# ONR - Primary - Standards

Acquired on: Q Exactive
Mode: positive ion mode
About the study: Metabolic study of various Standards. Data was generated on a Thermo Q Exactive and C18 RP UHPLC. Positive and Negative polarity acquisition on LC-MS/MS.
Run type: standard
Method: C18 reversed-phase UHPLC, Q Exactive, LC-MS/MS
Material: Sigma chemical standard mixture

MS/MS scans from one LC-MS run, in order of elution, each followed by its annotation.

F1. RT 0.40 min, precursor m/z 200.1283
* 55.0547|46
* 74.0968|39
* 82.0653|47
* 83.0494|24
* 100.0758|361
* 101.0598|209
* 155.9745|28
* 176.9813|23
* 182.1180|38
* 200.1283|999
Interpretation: The ion is C10H18NO3+.
Assigned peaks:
  55.0547 C4H7+ (loss of C6H11NO3)
  74.0968 C4H12N+ (loss of C6H6O3)
  82.0653 C5H8N+ (loss of C5H10O3)
  83.0494 C5H7O+ (loss of C5H11NO2)
  100.0758 C5H10NO+ (loss of C5H8O2)
  101.0598 C5H9O2+ (loss of C5H9NO)
  182.1180 C10H16NO2+ (loss of H2O)
  200.1283 precursor

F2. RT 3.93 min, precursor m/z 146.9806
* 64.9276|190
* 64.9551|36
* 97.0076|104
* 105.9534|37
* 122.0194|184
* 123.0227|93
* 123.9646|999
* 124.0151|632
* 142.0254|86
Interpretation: No confident match or formula.

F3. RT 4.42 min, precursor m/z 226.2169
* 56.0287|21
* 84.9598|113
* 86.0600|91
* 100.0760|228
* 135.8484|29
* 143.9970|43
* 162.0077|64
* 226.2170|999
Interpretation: The ion is C14H28NO+. Another ion of the same compound would help confirm this.
Assigned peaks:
  86.0600 C4H8NO+ (loss of C10H20)
  100.0760 C5H10NO+ (loss of C9H18)
  226.2170 precursor

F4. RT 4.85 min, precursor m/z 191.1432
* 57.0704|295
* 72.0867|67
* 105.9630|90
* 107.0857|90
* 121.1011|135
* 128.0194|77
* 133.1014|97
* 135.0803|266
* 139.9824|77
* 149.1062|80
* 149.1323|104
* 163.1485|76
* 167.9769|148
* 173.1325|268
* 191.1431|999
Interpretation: The ion is C13H19O+.
Assigned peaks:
  57.0704 C4H9+ (loss of C9H10O)
  107.0857 C8H11+ (loss of C5H8O)
  121.1011 C9H13+ (loss of C4H6O)
  133.1014 C10H13+ (loss of C3H6O)
  135.0803 C9H11O+ (loss of C4H8)
  149.1323 C11H17+ (loss of C2H2O)
  163.1485 C12H19+ (loss of CO)
  173.1325 C13H17+ (loss of H2O)
  191.1431 precursor

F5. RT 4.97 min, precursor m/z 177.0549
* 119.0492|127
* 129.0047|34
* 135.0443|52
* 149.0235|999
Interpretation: The ion is C10H9O3+.
Assigned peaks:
  119.0492 C8H7O+ (loss of C2H2O2)
  135.0443 C8H7O2+ (loss of C2H2O)
  149.0235 C8H5O3+ (loss of C2H4)

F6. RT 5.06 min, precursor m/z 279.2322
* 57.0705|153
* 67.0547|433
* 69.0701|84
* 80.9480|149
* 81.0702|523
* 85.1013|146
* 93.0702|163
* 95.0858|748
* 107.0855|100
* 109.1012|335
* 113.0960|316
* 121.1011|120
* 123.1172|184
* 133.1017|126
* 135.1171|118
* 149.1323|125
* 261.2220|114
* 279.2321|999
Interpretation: The ion is C18H31O2+.
Assigned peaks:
  57.0705 C4H9+
  67.0547 C5H7+
  69.0701 C5H9+
  81.0702 C6H9+ (loss of C12H22O2)
  85.1013 C6H13+ (loss of C12H18O2)
  93.0702 C7H9+ (loss of C11H22O2)
  95.0858 C7H11+ (loss of C11H20O2)
  107.0855 C8H11+ (loss of C10H20O2)
  109.1012 C8H13+ (loss of C10H18O2)
  113.0960 C7H13O+ (loss of C11H18O)
  121.1011 C9H13+ (loss of C9H18O2)
  123.1172 C9H15+ (loss of C9H16O2)
  133.1017 C10H13+ (loss of C8H18O2)
  135.1171 C10H15+ (loss of C8H16O2)
  149.1323 C11H17+ (loss of C7H14O2)
  261.2220 C18H29O+ (loss of H2O)
  279.2321 precursor

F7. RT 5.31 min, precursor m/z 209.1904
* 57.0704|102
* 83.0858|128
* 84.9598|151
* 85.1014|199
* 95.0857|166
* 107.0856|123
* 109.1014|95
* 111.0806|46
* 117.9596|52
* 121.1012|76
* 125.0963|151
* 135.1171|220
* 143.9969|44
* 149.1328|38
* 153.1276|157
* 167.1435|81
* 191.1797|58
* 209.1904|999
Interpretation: The ion is C14H25O+.
Structure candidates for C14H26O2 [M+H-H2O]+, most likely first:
  30% 2,4,7,9-Tetramethyl-5-decyne-4,7-diol, CC(C)CC(C)(O)C#CC(C)(O)CC(C)C
  70% other
Assigned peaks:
  57.0704 C4H9+ (loss of C10H16O)
  83.0858 C6H11+ (loss of C8H14O)
  85.1014 C6H13+ (loss of C8H12O)
  95.0857 C7H11+ (loss of C7H14O)
  107.0856 C8H11+ (loss of C6H14O)
  109.1014 C8H13+ (loss of C6H12O)
  111.0806 C7H11O+ (loss of C7H14)
  121.1012 C9H13+ (loss of C5H12O)
  125.0963 C8H13O+ (loss of C6H12)
  135.1171 C10H15+ (loss of C4H10O)
  149.1328 C11H17+ (loss of C3H8O)
  153.1276 C10H17O+ (loss of C4H8)
  167.1435 C11H19O+ (loss of C3H6)
  191.1797 C14H23+ (loss of H2O)
  209.1904 precursor

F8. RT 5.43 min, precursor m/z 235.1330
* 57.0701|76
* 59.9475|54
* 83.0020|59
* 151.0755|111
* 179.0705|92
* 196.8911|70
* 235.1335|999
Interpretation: The ion is C14H19O3+.
Assigned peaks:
  57.0701 C4H9+ (loss of C10H10O3)
  151.0755 C9H11O2+ (loss of C5H8O)
  179.0705 C10H11O3+ (loss of C4H8)
  235.1335 precursor

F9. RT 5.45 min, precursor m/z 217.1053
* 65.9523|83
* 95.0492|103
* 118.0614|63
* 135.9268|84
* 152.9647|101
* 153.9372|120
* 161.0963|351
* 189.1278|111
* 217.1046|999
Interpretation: No annotation.

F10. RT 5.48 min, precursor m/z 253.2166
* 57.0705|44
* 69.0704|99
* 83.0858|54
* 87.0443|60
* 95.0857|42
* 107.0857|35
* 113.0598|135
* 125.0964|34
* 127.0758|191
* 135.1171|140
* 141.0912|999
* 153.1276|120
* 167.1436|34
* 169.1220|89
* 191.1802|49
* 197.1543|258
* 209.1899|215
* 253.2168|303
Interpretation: The ion is C16H29O2+.
Assigned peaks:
  57.0705 C4H9+ (loss of C12H20O2)
  69.0704 C5H9+ (loss of C11H20O2)
  83.0858 C6H11+ (loss of C10H18O2)
  87.0443 C4H7O2+ (loss of C12H22)
  95.0857 C7H11+ (loss of C9H18O2)
  113.0598 C6H9O2+ (loss of C10H20)
  127.0758 C7H11O2+ (loss of C9H18)
  135.1171 C10H15+ (loss of C6H14O2)
  141.0912 C8H13O2+ (loss of C8H16)
  153.1276 C10H17O+ (loss of C6H12O)
  169.1220 C10H17O2+ (loss of C6H12)
  191.1802 C14H23+ (loss of C2H6O2)
  197.1543 C12H21O2+ (loss of C4H8)
  209.1899 C14H25O+ (loss of C2H4O)
  253.2168 precursor

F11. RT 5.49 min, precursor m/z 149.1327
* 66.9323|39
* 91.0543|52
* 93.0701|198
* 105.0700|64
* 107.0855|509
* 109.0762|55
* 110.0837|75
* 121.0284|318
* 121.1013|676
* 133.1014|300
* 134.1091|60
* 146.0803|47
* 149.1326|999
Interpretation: The ion is C11H17+.
Assigned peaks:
  91.0543 C7H7+ (loss of C4H10)
  93.0701 C7H9+ (loss of C4H8)
  105.0700 C8H9+ (loss of C3H8)
  107.0855 C8H11+ (loss of C3H6)
  121.1013 C9H13+ (loss of C2H4)
  133.1014 C10H13+ (loss of CH4)
  149.1326 precursor

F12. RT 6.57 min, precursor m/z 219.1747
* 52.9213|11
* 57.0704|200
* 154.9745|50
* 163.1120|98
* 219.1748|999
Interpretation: C15H23O+; most likely C15H22O as [M+H]+. No structure assigned.
Structure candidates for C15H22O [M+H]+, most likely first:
  18% 3,5-Di-tert-butylbenzaldehyde, CC(C)(C)c1cc(C=O)cc(C(C)(C)C)c1
  82% other
Assigned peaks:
  57.0704 C4H9+ (loss of C11H14O)
  163.1120 C11H15O+ (loss of C4H8)
  219.1748 precursor

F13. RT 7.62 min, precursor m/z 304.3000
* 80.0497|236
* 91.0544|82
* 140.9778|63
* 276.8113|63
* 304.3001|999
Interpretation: The ion is C21H38N+.
Assigned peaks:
  80.0497 C5H6N+
  91.0544 C7H7+
  304.3001 precursor

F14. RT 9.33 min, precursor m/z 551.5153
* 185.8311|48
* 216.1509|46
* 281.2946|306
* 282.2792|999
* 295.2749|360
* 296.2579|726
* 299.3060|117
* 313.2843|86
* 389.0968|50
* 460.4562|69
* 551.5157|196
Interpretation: Tentative composition C34H67N2O3+.
Assigned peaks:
  281.2946 C18H37N2+
  282.2792 C18H36NO+
  295.2749 C18H35N2O+
  296.2579 C18H34NO2+
  299.3060 C18H39N2O+
  313.2843 C18H37N2O2+
  551.5157 precursor

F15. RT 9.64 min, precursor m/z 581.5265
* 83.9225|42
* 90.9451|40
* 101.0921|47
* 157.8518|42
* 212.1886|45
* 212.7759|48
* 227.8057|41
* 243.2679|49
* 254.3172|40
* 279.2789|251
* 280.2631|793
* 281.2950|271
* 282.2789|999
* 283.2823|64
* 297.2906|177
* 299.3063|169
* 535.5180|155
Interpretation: Tentative composition C35H69N2O4+.
Assigned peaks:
  243.2679 C16H35O+
  279.2789 C18H35N2+
  280.2631 C18H34NO+
  281.2950 C18H37N2+
  282.2789 C18H36NO+
  297.2906 C18H37N2O+
  299.3063 C18H39N2O+
  535.5180 C34H67N2O2+ (loss of CH2O2)

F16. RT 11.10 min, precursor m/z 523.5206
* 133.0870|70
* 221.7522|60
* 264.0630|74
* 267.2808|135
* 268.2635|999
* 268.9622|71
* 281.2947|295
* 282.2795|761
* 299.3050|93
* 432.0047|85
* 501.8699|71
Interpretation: C33H67N2O2+; most likely C33H66N2O2 as [M+H]+. No structure assigned.
Structure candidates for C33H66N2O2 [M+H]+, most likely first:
  11% N-[(hexadecanoylamino)methyl]hexadecanamide, CCCCCCCCCCCCCCCC(=O)NCNC(=O)CCCCCCCCCCCCCCC
  7% CCCCCCCCCCCCCCCC(=O)NCCNC(=O)CCCCCCCCCCCCCC (in silico)
  4% N-[3-(pentadecanoylamino)propyl]pentadecanamide, CCCCCCCCCCCCCCC(=O)NCCCNC(=O)CCCCCCCCCCCCCC
  78% other
Assigned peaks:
  267.2808 C17H35N2+
  268.2635 C17H34NO+
  281.2947 C18H37N2+
  282.2795 C18H36NO+
  299.3050 C18H39N2O+

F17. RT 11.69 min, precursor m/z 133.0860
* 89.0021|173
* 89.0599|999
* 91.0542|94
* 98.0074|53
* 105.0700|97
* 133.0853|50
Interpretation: The ion is C6H13O3+. May be an in-source fragment.
Assigned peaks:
  89.0599 C4H9O2+ (loss of C2H4O)
  133.0853 precursor

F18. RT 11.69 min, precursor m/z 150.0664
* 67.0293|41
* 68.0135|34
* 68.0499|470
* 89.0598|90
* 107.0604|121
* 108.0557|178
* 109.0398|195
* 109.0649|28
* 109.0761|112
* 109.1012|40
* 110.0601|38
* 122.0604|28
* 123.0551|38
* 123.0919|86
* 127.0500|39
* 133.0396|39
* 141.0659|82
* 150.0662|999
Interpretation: The ion is C7H8N3O+.
Assigned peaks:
  67.0293 C3H3N2+ (loss of C4H5NO)
  68.0135 C3H2NO+ (loss of C4H6N2)
  68.0499 C4H6N+ (loss of C3H2N2O)
  107.0604 C6H7N2+ (loss of HNCO)
  108.0557 C5H6N3+ (loss of C2H2O)
  109.0398 C5H5N2O+ (loss of C2H3N)
  110.0601 C6H8NO+ (loss of CN2)
  123.0551 C6H7N2O+ (loss of HCN)
  133.0396 C7H5N2O+ (loss of NH3)
  150.0662 precursor
